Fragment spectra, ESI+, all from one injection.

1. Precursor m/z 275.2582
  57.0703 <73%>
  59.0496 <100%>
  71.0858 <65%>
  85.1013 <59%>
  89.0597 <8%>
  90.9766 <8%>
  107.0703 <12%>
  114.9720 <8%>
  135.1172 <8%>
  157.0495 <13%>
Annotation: Fragment formulas: 135.1172 C10H15+, 107.0703 C4H11O3+, 85.1013 C6H13+, 71.0858 C5H11+, 59.0496 C3H7O+, 57.0703 C4H9+. C16H35O3+; most likely C16H34O3 as [M+H]+. No structure assigned. Confidence 0.95. Observed at 364 s.
Candidates for C16H34O3 [M+H]+, with the chance of each: 1-(1-decoxypropan-2-yloxy)propan-2-ol, CCCCCCCCCCOCC(C)OCC(C)O (0.11); CC(C)CCCC(C)CCOCC(C)OCC(C)O (in silico) (0.08); something else (0.81)

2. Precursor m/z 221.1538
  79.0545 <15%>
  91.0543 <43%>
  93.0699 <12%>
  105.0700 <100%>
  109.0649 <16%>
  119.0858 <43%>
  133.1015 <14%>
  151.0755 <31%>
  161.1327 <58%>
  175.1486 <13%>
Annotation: Main product ions: 161.1327 C12H17+, 119.0858 C9H11+, 105.0700 C8H9+, 91.0543 C7H7+. Ion formula C14H21O2+; adduct and structure open. Confidence 0.99. Observed at 355 s.

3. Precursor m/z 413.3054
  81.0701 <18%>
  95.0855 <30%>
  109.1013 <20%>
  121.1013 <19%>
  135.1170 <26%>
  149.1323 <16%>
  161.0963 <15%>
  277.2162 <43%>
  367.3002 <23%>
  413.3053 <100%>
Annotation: Assigned ions: 367.3002 C26H39O+, 277.2162 C18H29O2+, 135.1170 C10H15+, 95.0855 C7H11+. Ion formula C27H41O3+; adduct and structure open. Confidence 1.00. Observed at 374 s.

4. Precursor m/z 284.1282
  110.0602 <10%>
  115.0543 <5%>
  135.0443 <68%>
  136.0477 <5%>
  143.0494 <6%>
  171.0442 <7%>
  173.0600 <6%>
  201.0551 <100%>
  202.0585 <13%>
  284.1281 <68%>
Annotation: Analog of Piperyline (O=C(C=CC=Cc1ccc2c(c1)OCO2)N1CCCC1); mass difference +12.0000, +C. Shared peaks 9, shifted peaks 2. So [M+H]+ of C17H17NO3. The scaffold is a hypothesis. Observed at 290 s.

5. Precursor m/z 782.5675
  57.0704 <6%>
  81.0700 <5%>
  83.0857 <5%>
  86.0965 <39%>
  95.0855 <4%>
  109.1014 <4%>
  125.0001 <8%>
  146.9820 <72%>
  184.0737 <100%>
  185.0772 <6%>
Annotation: Fragments: 146.9820 C2H5NaO4P+, 86.0965 C5H12N+, 81.0700 C6H9+, 57.0704 C4H9+. Ion formula C42H82NNaO8P+; adduct and structure open. Confidence 0.95. Observed at 387 s.

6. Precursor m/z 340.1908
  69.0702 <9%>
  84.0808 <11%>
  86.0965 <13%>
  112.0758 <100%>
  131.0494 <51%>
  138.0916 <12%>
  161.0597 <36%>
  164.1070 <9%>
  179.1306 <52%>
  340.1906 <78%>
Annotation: Fragments: 161.0597 C10H9O2+, 131.0494 C9H7O+, 112.0758 C6H10NO+, 86.0965 C5H12N+. Ion formula C21H26NO3+; adduct and structure open. Confidence 0.99. Observed at 321 s.

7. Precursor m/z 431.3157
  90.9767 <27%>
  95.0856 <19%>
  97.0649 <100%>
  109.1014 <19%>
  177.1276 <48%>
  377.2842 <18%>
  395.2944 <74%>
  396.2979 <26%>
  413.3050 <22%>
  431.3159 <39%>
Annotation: Level 3: C27H42O4 | [M+H]+ | CC(CCCC(C)C1CCC2C3C(O)CC4=CC(=O)CCC4(C)C3CCC12C)C(=O)O or isomer. Observed at 317 s.

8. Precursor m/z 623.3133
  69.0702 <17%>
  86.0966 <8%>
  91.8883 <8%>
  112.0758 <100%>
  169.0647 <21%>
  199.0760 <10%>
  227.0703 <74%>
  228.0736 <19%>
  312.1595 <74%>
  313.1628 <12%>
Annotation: Fragments: 312.1595 C19H22NO3+, 227.0703 C14H11O3+, 169.0647 C12H9O+, 112.0758 C6H10NO+. Ion formula C38H43N2O6+; adduct and structure open. Confidence 0.99. Observed at 303 s.

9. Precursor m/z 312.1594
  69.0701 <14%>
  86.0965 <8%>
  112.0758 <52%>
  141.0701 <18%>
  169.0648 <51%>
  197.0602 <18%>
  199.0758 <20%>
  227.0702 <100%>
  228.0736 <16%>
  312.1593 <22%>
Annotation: Fragment formulas: 227.0702 C14H11O3+, 169.0648 C12H9O+, 112.0758 C6H10NO+. Ion formula C19H22NO3+; adduct and structure open. Class: Benzodioxoles. Confidence 1.00. Observed at 299 s.

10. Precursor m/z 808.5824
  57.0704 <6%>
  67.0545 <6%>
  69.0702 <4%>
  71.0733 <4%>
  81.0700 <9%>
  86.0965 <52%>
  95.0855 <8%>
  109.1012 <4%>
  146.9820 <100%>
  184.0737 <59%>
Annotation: Main product ions: 146.9820 C2H5NaO4P+, 95.0855 C7H11+, 86.0965 C5H12N+, 81.0700 C6H9+, 67.0545 C5H7+, 57.0704 C4H9+. Ion formula probably C44H84NNaO8P+. Class: Glycerophospholipids. Confidence 0.52. Observed at 411 s.

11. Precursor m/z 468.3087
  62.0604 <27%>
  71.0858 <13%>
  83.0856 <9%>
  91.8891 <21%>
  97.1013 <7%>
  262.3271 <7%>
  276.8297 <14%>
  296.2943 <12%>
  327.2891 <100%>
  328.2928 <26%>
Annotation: Fragments: 327.2891 C20H39O3+, 296.2943 C19H38NO+, 97.1013 C7H13+, 83.0856 C6H11+, 71.0858 C5H11+, 62.0604 C2H8NO+. [M+H]+ of LPE 17:0, C22H46NO7P (rule-based lipid annotation). The spectrum gives chain length, not branching or attachment site. Observed at 326 s.

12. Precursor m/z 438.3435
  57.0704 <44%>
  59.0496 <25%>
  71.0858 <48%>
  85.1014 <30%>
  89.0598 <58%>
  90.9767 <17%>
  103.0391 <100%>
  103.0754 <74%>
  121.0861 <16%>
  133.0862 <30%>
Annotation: Fragment formulas: 103.0754 C5H11O2+, 103.0391 C4H7O3+, 89.0598 C4H9O2+, 85.1014 C6H13+, 71.0858 C5H11+, 57.0704 C4H9+. C22H48NO7+; most likely C22H44O7 as [M+NH4]+. No structure assigned. Confidence 0.98. Observed at 361 s.
Candidates for C22H44O7 [M+NH4]+, with the chance of each: 3,6,9,12,15-Pentaoxaheptacosanoicacid, CCCCCCCCCCCCOCCOCCOCCOCCOCC(=O)O (0.30); CCCCCCCCCCCCOC(=O)COCCOCCOCCOCCO (in silico) (0.04); something else (0.66)

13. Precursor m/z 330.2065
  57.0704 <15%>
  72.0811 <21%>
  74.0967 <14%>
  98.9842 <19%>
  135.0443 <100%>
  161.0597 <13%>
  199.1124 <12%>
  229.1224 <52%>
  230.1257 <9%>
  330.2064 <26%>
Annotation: Fragments: 229.1224 C15H17O2+, 135.0443 C8H7O2+. C20H28NO3+; most likely C20H27NO3 as [M+H]+. No structure assigned. Confidence 0.84. Observed at 318 s.
Candidates for C20H27NO3 [M+H]+, with the chance of each: Retrofractamide C, CC(C)CNC(=O)C=CCCCCC=Cc1ccc2c(c1)OCO2 (0.24); something else (0.76)

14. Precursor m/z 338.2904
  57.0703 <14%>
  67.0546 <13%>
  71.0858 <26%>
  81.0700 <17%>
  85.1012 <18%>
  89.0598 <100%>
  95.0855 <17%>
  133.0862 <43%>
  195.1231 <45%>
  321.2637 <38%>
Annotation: Peaks explained: 321.2637 C17H37O5+, 195.1231 C8H19O5+, 71.0858 C5H11+. C17H40NO5+; most likely C17H36O5 as [M+NH4]+. No structure assigned. Confidence 0.91. Observed at 302 s.
Candidates for C17H36O5 [M+NH4]+, with the chance of each: 2-[2-[2-(2-nonoxyethoxy)ethoxy]ethoxy]ethanol, CCCCCCCCCOCCOCCOCCOCCO (0.29); 2-[2-[2-[2-(7-methyloctoxy)ethoxy]ethoxy]ethoxy]ethanol, CC(C)CCCCCCOCCOCCOCCOCCO (0.18); 2-[2-[2-[2-(6-methyloctoxy)ethoxy]ethoxy]ethoxy]ethanol, CCC(C)CCCCCOCCOCCOCCOCCO (0.09); something else (0.44)

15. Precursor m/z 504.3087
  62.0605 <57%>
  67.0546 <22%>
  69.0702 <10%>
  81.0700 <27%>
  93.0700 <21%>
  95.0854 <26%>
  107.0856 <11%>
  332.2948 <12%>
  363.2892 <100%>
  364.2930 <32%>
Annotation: Fragments: 363.2892 C23H39O3+, 62.0605 C2H8NO+. Lipid: LPE 20:3 (C25H46NO7P, [M+H]+). Observed at 313 s.

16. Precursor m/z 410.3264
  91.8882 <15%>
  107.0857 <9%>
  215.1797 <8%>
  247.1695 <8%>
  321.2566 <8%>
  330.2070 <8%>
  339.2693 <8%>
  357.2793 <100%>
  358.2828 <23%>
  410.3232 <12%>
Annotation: Peaks explained: 357.2793 C24H37O2+, 107.0857 C8H11+. Ion formula C24H44NO4+; adduct and structure open. Confidence 0.99. Observed at 295 s.
Candidates for C24H40O4 [M+NH4]+, with the chance of each: Hyodeoxycholic acid, CC(CCC(=O)O)C1CCC2C3CC(O)C4CC(O)CCC4(C)C3CCC12C (0.07); Deoxycholic acid, CC(CCC(=O)O)C1CCC2C3CCC4CC(O)CCC4(C)C3CC(O)C12C (0.04); ChenoDeoxyCholic acid, CC(CCC(=O)O)C1CCC2C3C(O)CC4CC(O)CCC4(C)C3CCC12C (0.04); CC(CC(=O)O)C1CCC2C3CC(O)CC4CC(O)CCC4(C)C3CCC12C (0.03); something else (0.82)

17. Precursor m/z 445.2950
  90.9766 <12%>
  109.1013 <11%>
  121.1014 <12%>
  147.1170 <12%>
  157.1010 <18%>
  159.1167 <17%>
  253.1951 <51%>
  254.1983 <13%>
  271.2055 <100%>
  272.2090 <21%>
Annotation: Fragments: 271.2055 C19H27O+, 253.1951 C19H25+, 159.1167 C12H15+, 157.1010 C12H13+. C27H41O5+; most likely C27H40O5 as [M+H]+. No structure assigned. Confidence 0.95. Observed at 330 s.

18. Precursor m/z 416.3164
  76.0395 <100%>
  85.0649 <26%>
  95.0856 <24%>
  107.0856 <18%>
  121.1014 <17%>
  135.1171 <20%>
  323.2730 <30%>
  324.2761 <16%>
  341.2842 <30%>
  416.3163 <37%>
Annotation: Peaks explained: 341.2842 C24H37O+, 323.2730 C24H35+, 135.1171 C10H15+, 95.0856 C7H11+, 85.0649 C5H9O+, 76.0395 C2H6NO2+. Ion formula C26H42NO3+; adduct and structure open. Confidence 1.00. Observed at 303 s.

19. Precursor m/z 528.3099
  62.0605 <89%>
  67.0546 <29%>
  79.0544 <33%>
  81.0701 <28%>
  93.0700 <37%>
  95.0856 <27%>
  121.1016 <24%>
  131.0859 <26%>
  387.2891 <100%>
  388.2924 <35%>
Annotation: Peaks explained: 387.2891 C25H39O3+, 93.0700 C7H9+, 81.0701 C6H9+, 79.0544 C6H7+, 67.0546 C5H7+, 62.0605 C2H8NO+. [M+H]+ of LPE 22:5, C27H46NO7P (rule-based lipid annotation). Observed at 309 s.

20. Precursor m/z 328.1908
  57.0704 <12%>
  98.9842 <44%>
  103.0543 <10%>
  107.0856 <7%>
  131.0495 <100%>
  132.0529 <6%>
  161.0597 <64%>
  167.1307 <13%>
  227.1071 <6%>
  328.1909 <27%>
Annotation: Fragments: 161.0597 C10H9O2+, 131.0495 C9H7O+, 57.0704 C4H9+. Ion formula C20H26NO3+; adduct and structure open. Class: Benzodioxoles. Confidence 1.00. Observed at 311 s.

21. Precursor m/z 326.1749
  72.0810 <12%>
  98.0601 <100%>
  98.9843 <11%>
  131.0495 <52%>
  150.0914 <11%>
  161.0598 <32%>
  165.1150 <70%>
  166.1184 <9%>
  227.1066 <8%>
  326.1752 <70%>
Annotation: Peaks explained: 161.0598 C10H9O2+, 131.0495 C9H7O+, 98.0601 C5H8NO+. Ion formula C20H24NO3+; adduct and structure open. Confidence 1.00. Observed at 303 s.

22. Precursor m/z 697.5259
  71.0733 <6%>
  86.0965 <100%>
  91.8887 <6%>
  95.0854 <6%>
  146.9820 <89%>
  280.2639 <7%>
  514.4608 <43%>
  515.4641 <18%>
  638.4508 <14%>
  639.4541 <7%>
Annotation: Fragment formulas: 638.4508 C34H66NNaO6P+, 514.4608 C32H61NNaO2+, 146.9820 C2H5NaO4P+, 86.0965 C5H12N+. [M+Na]+ of SM 32:1;O2, C37H75N2O6P. Confidence 0.95. Observed at 388 s.

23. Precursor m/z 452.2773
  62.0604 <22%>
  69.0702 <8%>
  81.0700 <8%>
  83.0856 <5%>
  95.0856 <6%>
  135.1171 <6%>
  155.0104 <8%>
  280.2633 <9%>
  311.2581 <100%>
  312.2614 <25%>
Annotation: Assigned ions: 311.2581 C19H35O3+, 280.2633 C18H34NO+, 155.0104 C3H8O5P+, 62.0604 C2H8NO+. Lipid: LPE 16:1 (C21H42NO7P, [M+H]+). Double-bond position and branching are not determined. Observed at 292 s.

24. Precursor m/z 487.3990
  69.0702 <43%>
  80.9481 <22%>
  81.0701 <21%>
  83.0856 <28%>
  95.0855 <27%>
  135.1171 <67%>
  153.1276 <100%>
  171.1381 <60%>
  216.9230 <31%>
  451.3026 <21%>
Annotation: Fragment formulas: 171.1381 C10H19O2+, 153.1276 C10H17O+, 135.1171 C10H15+, 95.0855 C7H11+, 83.0856 C6H11+, 69.0702 C5H9+. C28H55O6+; most likely C28H54O6 as [M+H]+. No structure assigned. Class: Fatty Acyls. Confidence 0.95. Observed at 383 s.
Candidates for C28H54O6 [M+H]+, with the chance of each: CCCCCCCCC(O)C(CCCCCCCC(=O)O)OC(=O)CC(C)CCCC(C)(C)O (0.30); CCCCCCCCC(OC(=O)CC(C)CCCC(C)(C)O)C(O)CCCCCCCC(=O)O (0.06); something else (0.64)

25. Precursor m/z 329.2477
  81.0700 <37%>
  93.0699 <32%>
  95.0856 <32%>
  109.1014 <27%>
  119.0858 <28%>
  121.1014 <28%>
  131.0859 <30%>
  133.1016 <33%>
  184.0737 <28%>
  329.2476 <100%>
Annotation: Fragments: 133.1016 C10H13+, 95.0856 C7H11+, 81.0700 C6H9+. Lipid FA 22:6 (C22H32O2, [M+H]+), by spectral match. Observed at 388 s.

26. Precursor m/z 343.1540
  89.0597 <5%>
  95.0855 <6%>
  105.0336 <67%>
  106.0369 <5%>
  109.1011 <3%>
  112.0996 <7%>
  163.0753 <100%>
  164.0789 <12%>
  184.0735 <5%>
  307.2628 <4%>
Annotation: Peaks explained: 163.0753 C10H11O2+, 105.0336 C7H5O+, 95.0855 C7H11+. Ion formula C20H23O5+; adduct and structure open. Confidence 1.00. Observed at 334 s.

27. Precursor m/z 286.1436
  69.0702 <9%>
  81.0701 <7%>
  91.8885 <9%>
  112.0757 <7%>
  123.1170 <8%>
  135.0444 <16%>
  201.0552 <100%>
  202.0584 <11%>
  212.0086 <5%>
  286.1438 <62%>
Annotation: Fragment formulas: 201.0552 C12H9O3+, 135.0444 C8H7O2+, 69.0702 C5H9+. Ion formula C17H20NO3+; adduct and structure open. Confidence 1.00. Observed at 352 s.

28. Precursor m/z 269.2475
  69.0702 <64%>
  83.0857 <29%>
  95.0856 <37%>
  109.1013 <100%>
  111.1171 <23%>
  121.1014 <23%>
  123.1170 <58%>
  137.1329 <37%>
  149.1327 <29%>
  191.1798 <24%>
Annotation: Fragment formulas: 123.1170 C9H15+, 109.1013 C8H13+, 69.0702 C5H9+. C17H33O2+; most likely C17H32O2 as [M+H]+. No structure assigned. Confidence 0.86. Observed at 337 s.
Candidates for C17H32O2 [M+H]+, with the chance of each: CC(O)CC1C(C)(O)CCC2C(C)(C)CCCC21C (0.16); something else (0.84)

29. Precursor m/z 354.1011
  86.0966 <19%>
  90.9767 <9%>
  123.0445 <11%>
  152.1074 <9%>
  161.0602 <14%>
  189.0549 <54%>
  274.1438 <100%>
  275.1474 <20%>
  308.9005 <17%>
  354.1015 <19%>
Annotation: C16H20NO6S+; most likely C16H19NO6S as [M+H]+. No structure assigned. Confidence 0.94. Observed at 284 s.
Candidates for C16H19NO6S [M+H]+, with the chance of each: O=C(C=CC=Cc1ccc(O)c(OS(=O)(=O)O)c1)N1CCCCC1 (in silico) (0.08); O=C(C=CC=Cc1ccc(OS(=O)(=O)O)c(O)c1)N1CCCCC1 (in silico) (0.07); something else (0.85)

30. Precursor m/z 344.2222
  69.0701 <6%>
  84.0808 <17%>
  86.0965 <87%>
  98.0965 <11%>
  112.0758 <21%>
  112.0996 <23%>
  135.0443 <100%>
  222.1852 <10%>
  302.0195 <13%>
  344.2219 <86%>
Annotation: Assigned ions: 135.0443 C8H7O2+, 86.0965 C5H12N+. [M+H]+ of C21H29NO3. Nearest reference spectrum Piperolein B, O=C(CCCCCCC=Cc1ccc2c(c1)OCO2)N1CCCCC1; the fit is partial, so an isomer is as likely. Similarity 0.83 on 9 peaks. Observed at 339 s.

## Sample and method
Sample origin: Homo sapiens
MS platform: Q Exactive
Study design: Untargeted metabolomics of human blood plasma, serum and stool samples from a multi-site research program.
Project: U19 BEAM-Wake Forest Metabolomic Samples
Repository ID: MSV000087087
